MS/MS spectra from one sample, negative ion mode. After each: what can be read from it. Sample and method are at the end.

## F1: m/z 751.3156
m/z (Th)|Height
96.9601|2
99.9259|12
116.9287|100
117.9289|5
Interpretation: Unassigned. Collision energy 27.5.

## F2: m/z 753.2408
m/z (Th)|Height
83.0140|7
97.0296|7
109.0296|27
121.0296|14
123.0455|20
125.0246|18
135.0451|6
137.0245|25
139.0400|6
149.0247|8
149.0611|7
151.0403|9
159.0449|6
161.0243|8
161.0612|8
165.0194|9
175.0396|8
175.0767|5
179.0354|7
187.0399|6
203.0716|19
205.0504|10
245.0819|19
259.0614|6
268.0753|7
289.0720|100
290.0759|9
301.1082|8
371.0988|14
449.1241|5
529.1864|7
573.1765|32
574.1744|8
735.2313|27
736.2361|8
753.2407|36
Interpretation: Ion C38H41O16-, likely [M-H]- of C38H42O16; structure open. Collision energy 27.5.
Annotated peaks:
  753.2407: C38H41O16- precursor
  735.2313: C38H39O15- (H2O lost)
  573.1765: C32H29O10-
  529.1864: C31H29O8-
  449.1241: C25H21O8-
  371.0988: C16H19O10-
  301.1082: C17H17O5-
  289.0720: C15H13O6-
  259.0614: C14H11O5-
  245.0819: C14H13O4-
  205.0504: C11H9O4-
  203.0716: C12H11O3-
  187.0399: C11H7O3-
  179.0354: C9H7O4-
  175.0767: C11H11O2-
  175.0396: C10H7O3-
  165.0194: C8H5O4-
  161.0612: C10H9O2-
  161.0243: C9H5O3-
  159.0449: C10H7O2-
  151.0403: C8H7O3-
  149.0611: C9H9O2-
  149.0247: C8H5O3-
  139.0400: C7H7O3-
  137.0245: C7H5O3-
  135.0451: C8H7O2-
  125.0246: C6H5O3-
  123.0455: C7H7O2-
  121.0296: C7H5O2-
  109.0296: C6H5O2-
  97.0296: C5H5O2-
  83.0140: C4H3O2-

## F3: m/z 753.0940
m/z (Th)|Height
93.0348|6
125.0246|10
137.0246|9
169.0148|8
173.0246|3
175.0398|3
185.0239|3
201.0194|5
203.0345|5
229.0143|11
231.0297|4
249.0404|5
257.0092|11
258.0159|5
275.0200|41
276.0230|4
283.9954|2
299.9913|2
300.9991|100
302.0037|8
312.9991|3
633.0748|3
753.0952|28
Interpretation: Ion C34H25O20-, likely [M-H]- of C34H26O20; structure open. Likely class: Tannins. Collision energy 27.5.
Annotated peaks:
  753.0952: C34H25O20- precursor
  275.0200: C13H7O7-
  249.0404: C12H9O6-
  203.0345: C11H7O4-
  169.0148: C7H5O5-
  137.0246: C7H5O3-
  125.0246: C6H5O3-
  93.0348: C6H5O-

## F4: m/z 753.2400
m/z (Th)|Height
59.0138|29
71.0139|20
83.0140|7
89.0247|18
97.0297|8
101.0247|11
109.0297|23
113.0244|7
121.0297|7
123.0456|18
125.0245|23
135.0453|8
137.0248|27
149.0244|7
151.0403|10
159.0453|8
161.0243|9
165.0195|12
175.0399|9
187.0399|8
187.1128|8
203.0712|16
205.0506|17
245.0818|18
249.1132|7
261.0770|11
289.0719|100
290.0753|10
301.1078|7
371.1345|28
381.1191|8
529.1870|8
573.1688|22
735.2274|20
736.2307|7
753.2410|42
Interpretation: Ion C38H41O16-, likely [M-H]- of C38H42O16; structure open. Collision energy 27.5.
Annotated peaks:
  753.2410: C38H41O16- precursor
  529.1870: C31H29O8-
  381.1191: C18H21O9-
  371.1345: C17H23O9-
  301.1078: C17H17O5-
  289.0719: C15H13O6-
  261.0770: C14H13O5-
  249.1132: C14H17O4-
  245.0818: C14H13O4-
  205.0506: C11H9O4-
  203.0712: C12H11O3-
  187.1128: C13H15O-
  187.0399: C11H7O3-
  175.0399: C10H7O3-
  165.0195: C8H5O4-
  161.0243: C9H5O3-
  159.0453: C10H7O2-
  151.0403: C8H7O3-
  149.0244: C8H5O3-
  137.0248: C7H5O3-
  135.0453: C8H7O2-
  125.0245: C6H5O3-
  123.0456: C7H7O2-
  121.0297: C7H5O2-
  113.0244: C5H5O3-
  109.0297: C6H5O2-
  101.0247: C4H5O3-
  97.0297: C5H5O2-
  89.0247: C3H5O3-
  83.0140: C4H3O2-
  71.0139: C3H3O2-
  59.0138: C2H3O2-

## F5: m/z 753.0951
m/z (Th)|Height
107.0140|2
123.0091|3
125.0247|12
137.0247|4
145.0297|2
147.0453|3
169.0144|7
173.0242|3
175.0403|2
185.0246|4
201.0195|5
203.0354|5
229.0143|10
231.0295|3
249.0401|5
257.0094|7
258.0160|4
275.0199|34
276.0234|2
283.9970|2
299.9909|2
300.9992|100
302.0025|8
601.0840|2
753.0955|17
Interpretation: Ion C34H25O20-, likely [M-H]- of C34H26O20; structure open. Likely class: Tannins. Collision energy 27.5.
Annotated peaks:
  753.0955: C34H25O20- precursor
  275.0199: C13H7O7-
  249.0401: C12H9O6-
  203.0354: C11H7O4-
  169.0144: C7H5O5-
  125.0247: C6H5O3-

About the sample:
Organism listed for the study: Callistemon rigidus
Acquired on: Q Exactive
Study: Reference metabolome of Callistemon rigidus, several tissues, redundant spectra removed
